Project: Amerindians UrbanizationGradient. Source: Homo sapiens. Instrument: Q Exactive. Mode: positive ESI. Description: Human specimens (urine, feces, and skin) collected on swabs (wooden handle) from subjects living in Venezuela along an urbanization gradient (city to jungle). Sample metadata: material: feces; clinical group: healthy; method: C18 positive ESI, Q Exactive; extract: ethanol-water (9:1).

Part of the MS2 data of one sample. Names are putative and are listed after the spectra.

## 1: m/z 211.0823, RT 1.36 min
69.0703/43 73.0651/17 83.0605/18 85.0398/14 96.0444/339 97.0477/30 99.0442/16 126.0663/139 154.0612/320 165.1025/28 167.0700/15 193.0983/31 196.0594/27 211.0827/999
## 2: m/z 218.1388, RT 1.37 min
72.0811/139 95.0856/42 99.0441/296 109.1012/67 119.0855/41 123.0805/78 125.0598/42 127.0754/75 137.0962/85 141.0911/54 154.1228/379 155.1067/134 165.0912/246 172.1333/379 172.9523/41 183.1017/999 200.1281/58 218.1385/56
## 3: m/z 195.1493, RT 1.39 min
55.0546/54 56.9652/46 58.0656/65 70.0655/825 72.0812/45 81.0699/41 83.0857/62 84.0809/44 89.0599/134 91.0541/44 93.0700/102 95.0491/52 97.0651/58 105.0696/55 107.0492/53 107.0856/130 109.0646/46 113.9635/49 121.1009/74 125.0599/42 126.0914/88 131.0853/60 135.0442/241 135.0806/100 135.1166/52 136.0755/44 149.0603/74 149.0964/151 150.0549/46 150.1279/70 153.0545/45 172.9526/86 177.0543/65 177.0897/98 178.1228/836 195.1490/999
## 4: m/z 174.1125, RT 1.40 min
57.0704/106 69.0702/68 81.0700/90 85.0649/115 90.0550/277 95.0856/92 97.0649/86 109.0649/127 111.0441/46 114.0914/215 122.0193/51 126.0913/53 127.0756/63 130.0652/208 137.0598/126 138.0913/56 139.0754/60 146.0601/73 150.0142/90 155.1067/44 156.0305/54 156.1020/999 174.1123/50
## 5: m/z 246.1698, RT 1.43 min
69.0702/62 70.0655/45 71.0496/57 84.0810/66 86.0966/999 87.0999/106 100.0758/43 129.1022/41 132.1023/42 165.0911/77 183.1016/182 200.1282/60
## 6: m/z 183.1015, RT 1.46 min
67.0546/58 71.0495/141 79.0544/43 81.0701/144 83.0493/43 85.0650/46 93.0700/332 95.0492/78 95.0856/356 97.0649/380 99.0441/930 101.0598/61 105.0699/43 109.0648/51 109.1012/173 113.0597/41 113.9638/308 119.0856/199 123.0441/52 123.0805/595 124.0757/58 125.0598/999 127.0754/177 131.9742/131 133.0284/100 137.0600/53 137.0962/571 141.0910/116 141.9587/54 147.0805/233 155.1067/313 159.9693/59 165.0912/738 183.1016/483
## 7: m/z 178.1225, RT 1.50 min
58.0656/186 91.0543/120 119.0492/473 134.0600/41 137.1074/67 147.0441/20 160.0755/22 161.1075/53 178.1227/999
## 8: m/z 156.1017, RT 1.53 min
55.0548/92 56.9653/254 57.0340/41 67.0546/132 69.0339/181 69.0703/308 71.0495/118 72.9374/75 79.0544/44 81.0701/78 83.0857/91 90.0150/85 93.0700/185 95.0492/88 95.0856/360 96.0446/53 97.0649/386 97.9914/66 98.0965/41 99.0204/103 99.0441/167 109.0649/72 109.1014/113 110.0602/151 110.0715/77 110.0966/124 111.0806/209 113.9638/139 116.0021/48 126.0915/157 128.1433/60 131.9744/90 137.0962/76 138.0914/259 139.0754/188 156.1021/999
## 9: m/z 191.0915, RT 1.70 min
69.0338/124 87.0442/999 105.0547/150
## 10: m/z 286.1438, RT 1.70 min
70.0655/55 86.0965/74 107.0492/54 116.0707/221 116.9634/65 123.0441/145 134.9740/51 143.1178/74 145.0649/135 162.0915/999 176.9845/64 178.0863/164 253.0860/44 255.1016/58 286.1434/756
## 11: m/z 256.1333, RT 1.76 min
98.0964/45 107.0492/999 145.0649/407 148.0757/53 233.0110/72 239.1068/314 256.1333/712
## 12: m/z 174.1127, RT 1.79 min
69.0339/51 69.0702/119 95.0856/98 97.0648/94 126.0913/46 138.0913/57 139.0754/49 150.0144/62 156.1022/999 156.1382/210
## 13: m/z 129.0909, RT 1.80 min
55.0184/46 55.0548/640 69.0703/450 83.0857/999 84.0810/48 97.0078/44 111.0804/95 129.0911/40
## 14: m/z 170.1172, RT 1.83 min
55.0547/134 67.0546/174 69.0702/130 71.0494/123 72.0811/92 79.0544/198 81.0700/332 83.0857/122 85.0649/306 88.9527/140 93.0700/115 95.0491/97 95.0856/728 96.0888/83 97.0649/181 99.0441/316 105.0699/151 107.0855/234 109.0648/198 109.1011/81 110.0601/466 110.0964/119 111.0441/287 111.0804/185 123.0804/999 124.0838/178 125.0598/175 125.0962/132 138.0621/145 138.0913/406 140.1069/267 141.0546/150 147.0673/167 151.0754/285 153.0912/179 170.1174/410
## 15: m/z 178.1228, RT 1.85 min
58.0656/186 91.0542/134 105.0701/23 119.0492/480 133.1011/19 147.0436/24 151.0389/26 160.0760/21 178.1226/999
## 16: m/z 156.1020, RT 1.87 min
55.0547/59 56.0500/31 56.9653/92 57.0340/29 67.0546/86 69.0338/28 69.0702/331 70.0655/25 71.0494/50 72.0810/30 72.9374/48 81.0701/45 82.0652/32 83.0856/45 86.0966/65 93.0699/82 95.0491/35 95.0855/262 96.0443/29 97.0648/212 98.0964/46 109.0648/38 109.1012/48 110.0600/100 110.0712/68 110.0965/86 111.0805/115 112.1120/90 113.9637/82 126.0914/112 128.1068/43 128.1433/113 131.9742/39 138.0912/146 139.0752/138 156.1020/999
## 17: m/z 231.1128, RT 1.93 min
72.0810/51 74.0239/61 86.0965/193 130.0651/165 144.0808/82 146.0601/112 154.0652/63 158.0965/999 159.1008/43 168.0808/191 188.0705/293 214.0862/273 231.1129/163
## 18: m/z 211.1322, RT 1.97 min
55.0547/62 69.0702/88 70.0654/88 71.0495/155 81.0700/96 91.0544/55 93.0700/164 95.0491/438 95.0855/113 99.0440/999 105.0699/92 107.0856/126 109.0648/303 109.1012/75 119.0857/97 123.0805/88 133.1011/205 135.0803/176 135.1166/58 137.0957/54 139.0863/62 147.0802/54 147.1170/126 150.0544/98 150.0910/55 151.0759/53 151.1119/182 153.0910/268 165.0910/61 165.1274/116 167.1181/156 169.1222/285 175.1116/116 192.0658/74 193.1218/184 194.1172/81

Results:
1 (211.0823): Ion C8H11N4O3+, likely [M+H]+ of C8H10N4O3; structure open. Likely class: Imidazopyrimidines. (p = 0.97).
Structure candidates for C8H10N4O3 [M+H]+, most likely first: 1,3,7-trimethyluric acid, Cn1c(=O)c2c(nc(O)n2C)n(C)c1=O 0.27 | 1,7,9-trimethyl-3H-purine-2,6,8-trione, Cn1c(=O)[nH]c2c(c1=O)n(C)c(=O)n2C 0.15 | 1,3,9-trimethyluric acid, Cn1c(=O)c2[nH]c(=O)n(C)c2n(C)c1=O 0.07 | not listed 0.51
2 (218.1388): Fragment formulas: 183.1017 C10H15O3+, 172.1333 C9H18NO2+, 154.1228 C9H16NO+. The ion is C10H20NO4+. (p = 1.00)
3 (195.1493): Fragments: 178.1228 C11H16NO+, 149.0964 C10H13O+, 70.0655 C4H8N+. Tentative composition C11H19N2O+. (p = 0.74)
4 (174.1125): Ion C8H16NO3+, likely [M+H]+ of C8H15NO3; structure open. Likely class: Carboxylic acids and derivatives.
5 (246.1698): Peaks explained: 200.1282 C10H18NO3+, 183.1016 C10H15O3+, 165.0911 C10H13O2+, 86.0966 C5H12N+, 84.0810 C5H10N+, 69.0702 C5H9+. The ion is C12H24NO4+. Likely class: Carboxylic acids and derivatives. (p = 1.00)
6 (183.1015): The ion is C10H15O3+. (p = 1.00)
7 (178.1225): Peaks explained: 134.0600 C8H8NO+, 119.0492 C8H7O+, 91.0543 C7H7+, 58.0656 C3H8N+. The ion is C11H16NO+. (p = 1.00).
Structure candidates for C11H16NO [M]+, most likely first: (2-formylphenyl)methyl-trimethylazanium, C[N+](C)(C)Cc1ccccc1C=O 0.16 | trimethyl(phenacyl)azanium, C[N+](C)(C)CC(=O)c1ccccc1 0.15 | (4-formylphenyl)methyl-trimethylazanium, C[N+](C)(C)Cc1ccc(C=O)cc1 0.06 | (3-formylphenyl)methyl-trimethylazanium, C[N+](C)(C)Cc1cccc(C=O)c1 0.04 | not listed 0.59
8 (156.1017): Peaks explained: 138.0914 C8H12NO+, 97.0649 C6H9O+, 95.0856 C7H11+, 69.0703 C5H9+. Tentative composition C8H14NO2+. (p = 0.90)
9 (191.0915): Ion C8H15O5+, likely [M+H]+ of C8H14O5; structure open. (p = 0.96).
Structure candidates for C8H14O5 [M+H]+, most likely first: CC(O)CC(=O)OC(C)CC(=O)O 0.26 | not listed 0.74
10 (286.1438): Ion C17H20NO3+, likely [M+H]+ of C17H19NO3; structure open. Likely class: Isoquinolines and derivatives.
11 (256.1333): The ion is C16H18NO2+. Likely class: Isoquinolines and derivatives. (p = 1.00)
12 (174.1127): Ion C8H16NO3+, likely [M+H]+ of C8H15NO3; structure open.
13 (129.0909): Main product ions: 111.0804 C7H11O+, 83.0857 C6H11+, 69.0703 C5H9+, 55.0548 C4H7+. Ion C7H13O2+, likely [M+H]+ of C7H12O2; structure open. (p = 0.93).
Structure candidates for C7H12O2 [M+H]+, most likely first: CCC1CCCC(=O)O1 0.04 | 4-butan-2-yloxetan-2-one, CCC(C)C1CC(=O)O1 0.04 | CC1CCC(=O)OC1C 0.04 | not listed 0.88
14 (170.1172): Peaks explained: 138.0913 C8H12NO+, 123.0804 C8H11O+, 110.0601 C6H8NO+, 99.0441 C5H7O2+, 95.0856 C7H11+, 81.0700 C6H9+. The ion is C9H16NO2+. (p = 1.00)
15 (178.1228): Fragment formulas: 119.0492 C8H7O+, 105.0701 C8H9+, 91.0542 C7H7+, 58.0656 C3H8N+. The ion is C11H16NO+. (p = 1.00).
Structure candidates for C11H16NO [M]+, most likely first: (2-formylphenyl)methyl-trimethylazanium, C[N+](C)(C)Cc1ccccc1C=O 0.16 | trimethyl(phenacyl)azanium, C[N+](C)(C)CC(=O)c1ccccc1 0.09 | (3-formylphenyl)methyl-trimethylazanium, C[N+](C)(C)Cc1cccc(C=O)c1 0.06 | not listed 0.69
16 (156.1020): The ion is C8H14NO2+. (p = 0.99)
17 (231.1128): Peaks explained: 214.0862 C13H12NO2+, 188.0705 C11H10NO2+, 168.0808 C12H10N+, 158.0965 C11H12N+, 146.0601 C9H8NO+, 130.0651 C9H8N+. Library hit: Tetrahydroharman-3-carboxylic acid; C13H14N2O2; [M+H]+; CC1NC(C(=O)O)Cc2c1[nH]c1ccccc21. Belongs to Harmala alkaloids.
18 (211.1322): The ion is C12H19O3+.
